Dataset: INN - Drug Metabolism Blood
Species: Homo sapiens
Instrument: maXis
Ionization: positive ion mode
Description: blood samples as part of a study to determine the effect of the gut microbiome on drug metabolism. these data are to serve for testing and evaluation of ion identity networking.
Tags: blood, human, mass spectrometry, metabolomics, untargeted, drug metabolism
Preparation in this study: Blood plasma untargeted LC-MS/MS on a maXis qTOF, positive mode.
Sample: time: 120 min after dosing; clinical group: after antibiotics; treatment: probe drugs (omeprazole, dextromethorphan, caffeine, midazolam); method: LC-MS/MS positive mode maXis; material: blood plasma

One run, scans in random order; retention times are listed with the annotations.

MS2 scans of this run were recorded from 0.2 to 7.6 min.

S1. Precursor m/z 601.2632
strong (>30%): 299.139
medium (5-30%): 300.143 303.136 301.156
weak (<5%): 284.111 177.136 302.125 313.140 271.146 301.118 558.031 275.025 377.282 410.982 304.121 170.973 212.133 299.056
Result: The ion is C33H37N4O7+. Likely class: Tetrapyrroles and derivatives. Confidence 0.95. Retention time: 3.61 min.

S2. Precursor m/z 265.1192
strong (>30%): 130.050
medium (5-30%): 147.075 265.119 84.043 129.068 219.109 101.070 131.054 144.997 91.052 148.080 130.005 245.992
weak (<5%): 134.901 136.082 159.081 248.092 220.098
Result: C13H16N2O4, [M+H]+: Phenylacetylglutamine or an isomer (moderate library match). NC(=O)CCC(NC(=O)Cc1ccccc1)C(=O)O. Compound class: Carboxylic acids and derivatives. Retention time: 2.20 min.
Annotated peaks: 84.043 C4H6NO+; 91.052 C2H7N2O2+; 101.070 C4H9N2O+; 129.068 C10H9+; 130.050 C5H8NO3+; 147.075 C5H11N2O3+; 220.098 C12H14NO3+ (CH3NO lost); 248.092 C13H14NO4+ (NH3 lost); 265.119 precursor

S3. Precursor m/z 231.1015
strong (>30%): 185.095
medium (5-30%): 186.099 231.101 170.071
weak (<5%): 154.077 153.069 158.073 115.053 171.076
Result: Likely formula C14H14O3 ([M+H]+, ion C14H15O3+). Likely class: Naphthalenes. Confidence 0.98. Retention time: 3.66 min.
Annotated peaks: 185.095 C13H13O+ (CH2O2 lost); 231.101 precursor

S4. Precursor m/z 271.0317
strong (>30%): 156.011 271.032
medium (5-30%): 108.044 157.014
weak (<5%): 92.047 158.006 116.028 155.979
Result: Putatively sulfamethizole (C9H10N4O2S2, [M+H]+): Cc1nnc(NS(=O)(=O)c2ccc(N)cc2)s1. Class: Benzenoids / Benzene and substituted derivatives. Retention time: 2.46 min.
Annotated peaks: 92.047 C6H6N+ (*c1ccc(N)cc1); 108.044 C6H6NO+; 116.028 C3H6N3S+; 156.011 C6H6NO2S+ (*S(=O)(=O)c1ccc(N)cc1); 271.032 precursor

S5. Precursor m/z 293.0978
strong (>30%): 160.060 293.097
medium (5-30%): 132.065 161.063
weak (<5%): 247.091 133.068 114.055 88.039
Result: Neutral formula C10H16N2O8 ([M+H]+); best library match EDTA, SMILES O=C(O)CN(CCN(CC(=O)O)CC(=O)O)CC(=O)O. Class: Carboxylic acids and derivatives. Retention time: 0.29 min.
Annotated peaks: 88.039 C3H6NO2+; 114.055 C5H8NO2+; 132.065 C5H10NO3+; 160.060 C6H10NO4+ (*CCN(CC(=O)O)CC(=O)O); 247.091 C9H15N2O6+ (CH2O2 lost); 293.097 precursor

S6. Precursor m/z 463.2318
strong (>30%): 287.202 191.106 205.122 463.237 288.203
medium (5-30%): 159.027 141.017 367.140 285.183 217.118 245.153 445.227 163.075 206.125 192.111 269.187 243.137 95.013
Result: The ion is C25H35O8+. Confidence 0.97. Retention time: 3.80 min.
Annotated peaks: 95.013 C5H3O2+; 141.017 C6H5O4+; 159.027 C6H7O5+; 163.075 C10H11O2+; 191.106 C12H15O2+; 205.122 C13H17O2+; 243.137 C16H19O2+; 245.153 C16H21O2+; 269.187 C19H25O+; 285.183 C19H25O2+; 287.202 C19H27O2+; 367.140 C18H23O8+ (C7H12 lost); 463.237 precursor

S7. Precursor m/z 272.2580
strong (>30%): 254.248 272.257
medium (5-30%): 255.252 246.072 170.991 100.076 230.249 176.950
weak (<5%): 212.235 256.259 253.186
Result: Likely formula C16H33NO2 ([M+H]+, ion C16H34NO2+). Confidence 0.78. Retention time: 3.76 min.
Chance of each structure for C16H33NO2 [M+H]+: CCCCCCCCCCCCN1CCOC(O)C1 (in silico): 0.11; other: 0.89
Annotated peaks: 100.076 C5H10NO+; 212.235 C14H30N+ (C2H4O2 lost); 230.249 C14H32NO+ (C2H2O lost); 254.248 C16H32NO+ (H2O lost); 272.257 precursor

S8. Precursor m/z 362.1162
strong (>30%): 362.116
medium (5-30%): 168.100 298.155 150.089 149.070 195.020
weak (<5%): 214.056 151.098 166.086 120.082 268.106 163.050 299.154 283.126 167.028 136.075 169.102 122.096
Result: Omeprazole sulfone, COc1ccc2nc(S(=O)(=O)Cc3ncc(C)c(OC)c3C)[nH]c2c1; C17H19N3O4S, [M+H]+. No standard was run. Likely class: Benzimidazoles. Confidence 0.94. Retention time: 3.04 min.
Chance of each structure for C17H19N3O4S [M+H]+: Omeprazole sulfone, COc1ccc2nc(S(=O)(=O)Cc3ncc(C)c(OC)c3C)[nH]c2c1: 0.94; other: 0.06
Annotated peaks: 122.096 C8H12N+; 136.075 C8H10NO+ (*c1ncc(C)c(OC)c1C); 149.070 C8H9N2O+ (*c1nc2ccc(OC)cc2[nH]1); 163.050 C8H7N2O2+; 166.086 C9H12NO2+; 167.028 C7H7N2OS+; 168.100 C9H14NO2+; 268.106 C15H14N3O2+ (C2H6O2S lost); 298.155 C17H20N3O2+ (O2S lost); 362.116 precursor

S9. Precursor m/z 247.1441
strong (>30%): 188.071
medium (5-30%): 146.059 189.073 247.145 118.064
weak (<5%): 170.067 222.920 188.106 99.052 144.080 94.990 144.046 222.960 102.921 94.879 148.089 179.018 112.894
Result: The ion is C14H19N2O2+. Likely class: Carboxylic acids and derivatives. Confidence 1.00. Retention time: 2.00 min.
Annotated peaks: 118.064 C8H8N+; 146.059 C9H8NO+; 188.071 C11H10NO2+ (C3H9N lost); 247.145 precursor

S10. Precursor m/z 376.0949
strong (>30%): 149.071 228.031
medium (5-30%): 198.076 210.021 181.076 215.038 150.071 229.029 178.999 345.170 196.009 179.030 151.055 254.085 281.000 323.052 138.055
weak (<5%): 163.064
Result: Level 3: C17H17N3O5S | [M+H]+ | COc1ccc2[nH]c(S(=O)Cc3ncc(C(=O)O)c(OC)c3C)nc2c1 or isomer. Retention time: 2.60 min.
Annotated peaks: 149.071 C8H9N2O+; 181.076 C12H9N2+; 198.076 C9H12NO4+

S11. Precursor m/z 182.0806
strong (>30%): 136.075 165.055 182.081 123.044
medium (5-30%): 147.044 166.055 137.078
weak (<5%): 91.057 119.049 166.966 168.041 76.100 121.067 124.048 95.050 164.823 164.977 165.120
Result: C9H11NO3, seen as [M+H]+. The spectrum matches Tyrosine, c1cc(CC(N)C(=O)O)ccc1O (MSI level 2). Class: Organic acids and derivatives > Carboxylic acids and derivatives. Retention time: 0.38 min.
Annotated peaks: 95.050 C6H7O+ (C3H5NO2 lost); 119.049 C8H7O+ (CH5NO2 lost); 123.044 C7H7O2+ (C2H5NO lost); 136.075 C8H10NO+ (CH2O2 lost); 147.044 C9H7O2+ (H2O + NH3 lost); 165.055 C9H9O3+ (NH3 lost); 182.081 precursor

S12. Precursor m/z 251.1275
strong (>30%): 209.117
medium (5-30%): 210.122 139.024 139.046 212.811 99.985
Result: The ion is C14H19O4+. Confidence 0.96. Retention time: 3.84 min.
Annotated peaks: 209.117 C12H17O3+ (C2H2O lost)
